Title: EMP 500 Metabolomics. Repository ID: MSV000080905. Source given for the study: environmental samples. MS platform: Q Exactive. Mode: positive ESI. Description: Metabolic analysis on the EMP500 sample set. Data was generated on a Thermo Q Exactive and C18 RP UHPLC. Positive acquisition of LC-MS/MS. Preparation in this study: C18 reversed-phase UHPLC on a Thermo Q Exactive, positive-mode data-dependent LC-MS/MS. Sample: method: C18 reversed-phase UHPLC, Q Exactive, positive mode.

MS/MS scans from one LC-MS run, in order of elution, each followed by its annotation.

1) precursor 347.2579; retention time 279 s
strong (>30%): 69.0702 [C5H9+] 81.0700 [C6H9+] 93.0699 [C7H9+] 95.0855 [C7H11+] 105.0699 [C8H9+] 107.0855 [C8H11+] 109.1012 [C8H13+] 119.0856 [C9H11+] 121.1011 [C9H13+] 131.0854 [C10H11+] 133.1011 [C10H13+] 135.1168 [C10H15+] 145.1012 [C11H13+] 147.1168 [C11H15+] 157.1011 [C12H13+] 159.1169 [C12H15+] 161.1325 [C12H17+] 173.0960 [C12H13O+] 269.2261 [C20H29+]
medium (5-30%): 149.1325 [C11H17+] 171.1168 [C13H15+] 173.1325 [C13H17+] 185.1324 [C14H17+] 187.1480 [C14H19+] 189.1639 [C14H21+] 213.1635 [C16H21+] 287.2361 [C20H31O+] 315.1934
Best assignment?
The ion is C22H35O3+. (p = 0.99)

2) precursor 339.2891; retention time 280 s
strong (>30%): 69.0702 [C5H9+] 81.0700 [C6H9+] 83.0856 [C6H11+] 95.0855 [C7H11+] 339.2895 [precursor]
medium (5-30%): 55.0547 [C4H7+] 57.0339 [C3H5O+] 57.0703 [C4H9+] 67.0546 [C5H7+] 71.0858 [C5H11+] 79.0544 [C6H7+] 85.1013 [C6H13+] 93.0700 [C7H9+] 97.0648 [C6H9O+] 97.1012 [C7H13+] 107.0855 [C8H11+] 109.1012 [C8H13+] 111.0805 [C7H11O+] 111.1169 [C8H15+] 121.1011 [C9H13+] 123.1167 [C9H15+] 125.0961 [C8H13O+] 135.1169 [C10H15+] 149.1326 [C11H17+] 227.0831 247.2418 [C18H31+] 265.2520 [C18H33O+] 283.1450
Identity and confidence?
The ion is C21H39O3+. Class: Glycerolipids. (p = 1.00)

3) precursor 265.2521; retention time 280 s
strong (>30%): 69.0702 [C5H9+] 81.0700 [C6H9+] 83.0857 [C6H11+] 95.0855 [C7H11+] 121.1011 [C9H13+] 135.1167 [C10H15+] 209.1326 247.2419 [C18H31+] 265.2522 [precursor]
medium (5-30%): 55.0547 [C4H7+] 57.0704 [C4H9+] 67.0545 [C5H7+] 79.0544 [C6H7+] 93.0699 [C7H9+] 97.1012 [C7H13+] 107.0856 [C8H11+] 109.1012 [C8H13+] 111.1170 [C8H15+] 123.1166 [C9H15+] 149.1328 [C11H17+] 155.0853 157.1013 169.1012 181.1009 195.1169 197.1320 223.1482 237.1635
Best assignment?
The ion is C18H33O+. Class: Fatty Acyls. (p = 1.00)

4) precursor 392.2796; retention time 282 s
strong (>30%): 109.0648 [C7H9O+] 185.1325 [C14H17+] 199.1480 [C15H19+] 201.1273 [C14H17O+] 214.1351 [C15H18O+•] 255.2104 [C19H27+] 283.2051 [C20H27O+]
medium (5-30%): 69.0701 [C5H9+] 81.0700 [C6H9+] 83.0492 [C5H7O+] 105.0698 [C8H9+] 131.0855 [C10H11+] 143.0855 [C11H11+] 145.1012 [C11H13+] 157.1012 [C12H13+] 158.1091 [C12H14+•] 159.1169 [C12H15+] 171.1168 [C13H15+] 173.1325 [C13H17+] 183.1167 [C14H15+] 186.1390 187.1118 [C13H15O+] 187.1479 [C14H19+] 195.1166 [C15H15+] 199.1116 [C14H15O+] 209.1324 [C16H17+] 215.1428 [C15H19O+] 265.1947 [C20H25+]
Best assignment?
Ion C23H38NO4+, likely [M+NH4]+ of C23H34O4; structure open. (p = 0.98)

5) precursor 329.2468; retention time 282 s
strong (>30%): 145.1012 [C11H13+] 187.1481 [C14H19+] 199.1481 [C15H19+] 213.1639 [C16H21+] 269.2260 [C20H29+]
medium (5-30%): 69.0701 [C5H9+] 81.0700 [C6H9+] 93.0699 [C7H9+] 95.0855 [C7H11+] 105.0699 [C8H9+] 107.0855 [C8H11+] 109.1012 [C8H13+] 119.0855 [C9H11+] 121.1012 [C9H13+] 123.1167 [C9H15+] 131.0855 [C10H11+] 133.1012 [C10H13+] 143.0855 [C11H11+] 147.1168 [C11H15+] 157.1013 [C12H13+] 159.1169 [C12H15+] 161.1323 [C12H17+] 171.1169 [C13H15+] 173.1325 [C13H17+] 185.1326 [C14H17+] 227.1796 [C17H23+] 268.2136 270.2296
Best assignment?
The ion is C22H33O2+. (p = 1.00)

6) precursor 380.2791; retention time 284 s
strong (>30%): 81.0700 [C6H9+] 95.0491 [C6H7O+] 95.0855 [C7H11+] 105.0699 [C8H9+] 107.0855 [C8H11+] 109.1012 [C8H13+] 145.1012 [C11H13+] 159.1169 [C12H15+] 267.2103 [C20H27+]
medium (5-30%): 67.0546 [C5H7+] 69.0702 [C5H9+] 93.0699 [C7H9+] 119.0855 [C9H11+] 121.1011 [C9H13+] 131.0856 [C10H11+] 133.1011 [C10H13+] 135.1168 [C10H15+] 143.0855 [C11H11+] 147.1168 [C11H15+] 149.1325 [C11H17+] 157.1012 [C12H13+] 171.1168 [C13H15+] 173.1325 [C13H17+] 183.1168 [C14H15+] 185.1324 [C14H17+] 197.1326 [C15H17+] 211.1481 285.2208 [C20H29O+]
Best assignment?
Ion C22H38NO4+, likely [M+NH4]+ of C22H34O4; structure open. (p = 0.96)

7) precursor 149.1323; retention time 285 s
strong (>30%): 93.0699 [C7H9+] 107.0855 [C8H11+] 121.1011 [C9H13+] 149.1326 [precursor]
medium (5-30%): 55.0547 [C4H7+] 69.0702 [C5H9+] 79.0543 [C6H7+] 81.0700 [C6H9+] 91.0543 [C7H7+] 106.0732
weak (<5%): 67.0547 94.0733 95.0490 95.0855 [C7H11+] 105.0699 [C8H9+] 108.0885 117.0701 119.0856 [C9H11+] 120.0890 122.1048
What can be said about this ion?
The ion is C11H17+. (p = 1.00)

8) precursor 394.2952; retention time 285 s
strong (>30%): 69.0702 [C5H9+] 81.0700 [C6H9+] 93.0699 [C7H9+] 95.0855 [C7H11+] 105.0699 [C8H9+] 107.0855 [C8H11+] 109.1012 [C8H13+] 119.0855 [C9H11+] 121.1011 [C9H13+] 131.0854 [C10H11+] 133.1012 [C10H13+] 145.1012 [C11H13+] 147.1168 [C11H15+] 157.1013 [C12H13+] 159.1168 [C12H15+] 169.1013 [C13H13+] 171.1168 [C13H15+] 173.1326 [C13H17+] 197.1324 [C15H17+] 199.1479 [C15H19+] 201.1638 [C15H21+] 211.1481 [C16H19+] 229.1586 267.2101 [C20H27+] 285.2206 [C20H29O+] 303.2312 [C20H31O2+]
medium (5-30%): 185.1325 [C14H17+] 257.2264 [C19H29+]
Which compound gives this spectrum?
Ion C23H40NO4+, likely [M+NH4]+ of C23H36O4; structure open. (p = 0.99)

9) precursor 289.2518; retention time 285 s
strong (>30%): 69.0701 [C5H9+] 81.0700 [C6H9+] 93.0699 [C7H9+] 95.0855 [C7H11+] 107.0855 [C8H11+] 109.1011 [C8H13+] 121.1011 [C9H13+] 135.1168 [C10H15+] 149.1325 [C11H17+] 271.2415 [C20H31+] 289.2519 [precursor]
medium (5-30%): 67.0545 [C5H7+] 83.0856 [C6H11+] 105.0698 [C8H9+] 119.0855 [C9H11+] 123.1167 [C9H15+] 133.1011 [C10H13+] 137.1324 [C10H17+] 145.1011 [C11H13+] 147.1168 [C11H15+] 159.1168 [C12H15+] 161.1324 [C12H17+] 163.1481 [C12H19+] 173.1325 [C13H17+] 175.1481 [C13H19+] 177.1638 [C13H21+] 189.1638 [C14H21+] 215.1796 [C16H23+]
Which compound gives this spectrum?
The ion is C20H33O+. (p = 1.00)

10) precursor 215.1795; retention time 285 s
strong (>30%): 159.1169 [C12H15+] 215.1796 [precursor]
medium (5-30%): 81.0700 [C6H9+] 93.0699 [C7H9+] 95.0855 [C7H11+] 105.0699 [C8H9+] 107.0855 [C8H11+] 109.1012 [C8H13+] 119.0855 [C9H11+] 121.1011 [C9H13+] 131.0855 [C10H11+] 133.1011 [C10H13+] 145.1012 [C11H13+] 147.1168 [C11H15+] 173.1325 [C13H17+]
weak (<5%): 67.0545 69.0701 83.0857 91.0541 117.0697 123.1166 135.1166 [C10H15+] 146.1041 160.1201 171.1169 172.1206 174.1356 187.1480 [C14H19+]
What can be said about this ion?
The ion is C16H23+. (p = 1.00)

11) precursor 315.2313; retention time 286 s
strong (>30%): 69.0702 [C5H9+] 81.0700 [C6H9+] 93.0698 [C7H9+] 95.0855 [C7H11+] 99.0804 [C6H11O+] 105.0699 [C8H9+] 107.0855 [C8H11+] 119.0855 [C9H11+] 121.1011 [C9H13+] 131.0855 [C10H11+] 143.0856 [C11H11+] 145.1012 [C11H13+] 157.1013 [C12H13+] 159.1169 [C12H15+] 171.1168 [C13H15+] 173.0962 [C12H13O+] 185.1324 [C14H17+] 199.1480 [C15H19+] 255.2107 [C19H27+]
medium (5-30%): 109.1011 [C8H13+] 133.0648 [C9H9O+] 133.1010 [C10H13+] 147.1168 [C11H15+] 149.0960 [C10H13O+] 195.1167 209.1324 297.1843 315.2322 [precursor]
What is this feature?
The ion is C21H31O2+. (p = 1.00)

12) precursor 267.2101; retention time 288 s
strong (>30%): 267.2104 [precursor]
medium (5-30%): 69.0702 [C5H9+] 81.0700 [C6H9+] 95.0855 [C7H11+] 105.0699 [C8H9+] 119.0856 [C9H11+] 131.0855 [C10H11+] 143.0855 [C11H11+] 145.1012 [C11H13+] 155.0854 [C12H11+] 157.1013 [C12H13+] 159.1169 [C12H15+] 169.1011 [C13H13+] 171.1168 [C13H15+] 173.1324 [C13H17+] 183.1168 [C14H15+] 185.1325 [C14H17+] 197.1324 [C15H17+] 211.1482 [C16H19+] 225.1638 [C17H21+]
weak (<5%): 93.0699 [C7H9+] 107.0855 [C8H11+] 109.1012 [C8H13+] 121.1011 [C9H13+] 133.1012 [C10H13+] 198.1395 [C15H18+•] 199.1480 [C15H19+] 239.1791 [C18H23+]
Annotation?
The ion is C20H27+. (p = 1.00)

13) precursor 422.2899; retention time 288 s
strong (>30%): 69.0702 [C5H9+] 81.0700 [C6H9+] 93.0699 [C7H9+] 95.0855 [C7H11+] 105.0699 [C8H9+] 107.0855 [C8H11+] 109.1011 [C8H13+] 119.0855 [C9H11+] 121.1011 [C9H13+] 123.1167 [C9H15+] 131.0855 [C10H11+] 133.1011 [C10H13+] 145.1012 [C11H13+] 157.1012 [C12H13+] 159.1168 [C12H15+] 171.1168 [C13H15+] 173.1325 [C13H17+] 187.1481 [C14H19+] 197.1325 [C15H17+] 199.1480 [C15H19+] 201.1636 [C15H21+] 211.1481 [C16H19+] 229.1586 [C16H21O+] 257.2261 [C19H29+] 267.2103 285.2207 [C20H29O+] 303.2310 [C20H31O2+]
medium (5-30%): 169.1012 [C13H13+]
What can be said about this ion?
Ion C24H40NO5+, likely [M+NH4]+ of C24H36O5; structure open. (p = 0.99)

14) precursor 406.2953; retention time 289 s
strong (>30%): 219.1381 [C14H19O2+] 233.1535 [C15H21O2+] 245.1534 [C16H21O2+] 301.2155 [C20H29O2+]
medium (5-30%): 69.0702 [C5H9+] 105.0698 [C8H9+] 119.0855 [C9H11+] 133.1012 [C10H13+] 145.1011 [C11H13+] 147.1168 [C11H15+] 302.2187
weak (<5%): 55.0547 81.0700 [C6H9+] 83.0857 91.0541 93.0701 95.0856 109.1013 [C8H13+] 121.1012 131.0857 159.1170 [C12H15+] 163.0752 [C10H11O2+] 173.1323 177.0911 [C11H13O2+] 191.1064 205.1225 [C13H17O2+] 231.1376 [C15H19O2+] 246.1571
Annotation?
Ion C24H40NO4+, likely [M+NH4]+ of C24H36O4; structure open. (p = 0.99)

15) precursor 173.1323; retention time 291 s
strong (>30%): 131.0856 [C10H11+] 173.1325 [precursor]
medium (5-30%): 145.1012 [C11H13+] 149.9405
weak (<5%): 90.9031 91.0542 105.0698 [C8H9+] 117.0699 [C9H9+] 131.9300 132.0888 143.0857 144.0934 146.1047 158.1094
Which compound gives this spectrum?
The ion is C13H17+. (p = 0.99).
Structure candidates for C13H18O [M+H-H2O]+, most likely first: 4,6,7-trimethyl-1,2,3,4-tetrahydronaphthalen-1-ol, Cc1cc2c(cc1C)C(O)CCC2C (10%) | 2,2,4,7-tetramethyl-1,3-dihydroinden-1-ol, Cc1ccc(C)c2c1CC(C)(C)C2O (4%) | other (86%)

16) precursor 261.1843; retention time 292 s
strong (>30%): 69.0702 [C5H9+] 81.0700 [C6H9+] 93.0698 [C7H9+] 95.0855 [C7H11+] 105.0699 [C8H9+] 107.0856 [C8H11+] 109.1011 [C8H13+] 119.0856 [C9H11+] 121.1013 [C9H13+] 135.1165 [C10H15+] 145.1014 [C11H13+] 149.1327 [C11H17+] 159.1171 [C12H15+] 196.0931
medium (5-30%): 55.0548 [C4H7+] 56.9653 57.0704 [C4H9+] 83.0857 [C6H11+] 97.1013 [C7H13+] 123.1169 [C9H15+] 131.0855 [C10H11+] 137.1324 [C10H17+] 147.1169 [C11H15+] 163.1483 [C12H19+] 175.1120 [C12H15O+] 176.1155 201.1638 [C15H21+] 261.1850 [precursor]
Identity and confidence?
Ion C17H25O2+, likely [M+H]+ of C17H24O2; structure open. (p = 0.72)

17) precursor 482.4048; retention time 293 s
strong (>30%): 57.0703 [C4H9+] 71.0858 [C5H11+] 85.1013 [C6H13+] 89.0597 133.0859
medium (5-30%): 69.0701 [C5H9+] 177.1122 283.1747 [C12H27O7+] 465.3787 [C25H53O7+]
weak (<5%): 73.0651 83.0856 87.0442 90.0628 97.1012 99.1169 [C7H15+] 107.0704 111.1169 113.1325 117.0909 195.1226 221.1378 239.1488 271.2637 447.3462 466.3808
Which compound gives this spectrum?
Ion C25H56NO7+, likely [M+NH4]+ of C25H52O7; structure open. Class: Organooxygen compounds. (p = 1.00).
Structure candidates for C25H52O7 [M+NH4]+, most likely first: CCCCCCCCCCCCCOCCOCCOCCOCCOCCOCCO (30%) | CC(C)CCCCCCCCCCOCCOCCOCCOCCOCCOCCO (11%) | other (59%)

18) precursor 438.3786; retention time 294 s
strong (>30%): 57.0703 [C4H9+] 71.0858 [C5H11+] 85.1012 [C6H13+] 89.0597 133.0859 239.1488 [C10H23O6+] 421.3523 [C23H49O6+]
medium (5-30%): 69.0701 [C5H9+] 99.1168 [C7H15+] 151.0969 [C6H15O4+] 177.1121
weak (<5%): 83.0856 87.0441 97.1011 111.1168 113.1325 125.1325 127.1483 195.1229 [C8H19O5+] 240.1514 422.3551
Best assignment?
Ion C23H52NO6+, likely [M+NH4]+ of C23H48O6; structure open. Class: Organooxygen compounds. (p = 0.99).
Structure candidates for C23H48O6 [M+NH4]+, most likely first: 2-[2-[2-[2-(2-tridecoxyethoxy)ethoxy]ethoxy]ethoxy]ethanol, CCCCCCCCCCCCCOCCOCCOCCOCCOCCO (30%) | other (70%)

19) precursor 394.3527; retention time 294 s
strong (>30%): 57.0703 [C4H9+] 71.0858 [C5H11+] 85.1012 [C6H13+] 89.0597 109.1012 [C8H13+] 133.0859 195.1227 [C8H19O5+] 377.3264 [C21H45O5+]
medium (5-30%): 69.0702 [C5H9+] 95.0854 [C7H11+] 99.1168 [C7H15+] 107.0701 [C4H11O3+] 111.1168 [C8H15+] 121.1011 [C9H13+] 145.1010 [C11H13+] 151.0968 [C6H15O4+] 157.1015 177.1122 267.2108 285.2208 353.2091 354.2132 378.3303
weak (<5%): 119.0853 [C9H11+] 147.1168 [C11H15+] 196.1264 211.1480 229.1581
What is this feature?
Ion C21H48NO5+, likely [M+NH4]+ of C21H44O5; structure open. Class: Organooxygen compounds. (p = 0.96).
Structure candidates for C21H44O5 [M+NH4]+, most likely first: 2-[2-[2-(2-tridecoxyethoxy)ethoxy]ethoxy]ethanol, CCCCCCCCCCCCCOCCOCCOCCOCCO (30%) | 2-[2-[2-[2-(11-methyldodecoxy)ethoxy]ethoxy]ethoxy]ethanol, CC(C)CCCCCCCCCCOCCOCCOCCOCCO (5%) | other (65%)

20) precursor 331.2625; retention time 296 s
strong (>30%): 271.2416 [C20H31+]
medium (5-30%): 69.0701 [C5H9+] 81.0700 [C6H9+] 91.0541 [C7H7+] 93.0699 [C7H9+] 95.0855 [C7H11+] 105.0699 [C8H9+] 107.0855 [C8H11+] 109.1012 [C8H13+] 119.0855 [C9H11+] 121.1012 [C9H13+] 123.1167 [C9H15+] 131.0857 [C10H11+] 133.1013 [C10H13+] 135.1168 [C10H15+] 145.1012 [C11H13+] 147.1169 [C11H15+] 149.1326 [C11H17+] 159.1169 [C12H15+] 161.1325 [C12H17+] 163.1483 [C12H19+] 175.1483 [C13H19+] 187.1484 [C14H19+] 189.1638 [C14H21+] 201.1639 [C15H21+] 215.1797 [C16H23+] 272.2446 295.1688
Which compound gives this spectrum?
The ion is C22H35O2+. (p = 1.00)

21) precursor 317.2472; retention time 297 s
strong (>30%): 69.0702 [C5H9+] 81.0700 [C6H9+] 91.0542 [C7H7+] 93.0699 [C7H9+] 95.0855 [C7H11+] 105.0699 [C8H9+] 107.0855 [C8H11+] 109.1012 [C8H13+] 119.0856 [C9H11+] 121.1012 [C9H13+] 131.0856 [C10H11+] 133.1011 [C10H13+] 143.0856 [C11H11+] 145.1012 [C11H13+] 147.1169 [C11H15+] 157.1013 [C12H13+] 159.1169 [C12H15+] 161.0961 [C11H13O+] 171.1169 [C13H15+] 173.1325 [C13H17+] 175.1119 [C12H15O+] 197.1323 317.2467 [precursor]
medium (5-30%): 67.0546 [C5H7+] 169.1013 [C13H13+] 183.1170 211.1480 285.2210 [C20H29O+]
What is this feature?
The ion is C21H33O2+. (p = 1.00)

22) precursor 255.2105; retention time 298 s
strong (>30%): 255.2105 [precursor]
medium (5-30%): 69.0702 [C5H9+] 81.0701 [C6H9+] 93.0699 [C7H9+] 95.0855 [C7H11+] 105.0699 [C8H9+] 107.0855 [C8H11+] 109.1011 [C8H13+] 119.0856 [C9H11+] 121.1011 [C9H13+] 131.0856 [C10H11+] 133.1011 [C10H13+] 143.0856 [C11H11+] 145.1011 [C11H13+] 147.1169 [C11H15+] 157.1012 [C12H13+] 159.1170 [C12H15+] 161.1324 [C12H17+] 171.1168 [C13H15+] 173.1324 [C13H17+] 185.1324 [C14H17+] 199.1481 [C15H19+] 213.1642 [C16H21+]
weak (<5%): 123.1168 [C9H15+] 135.1170 [C10H15+] 186.1382 187.1478 [C14H19+] 227.1796 [C17H23+]
Best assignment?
The ion is C19H27+. (p = 0.99)
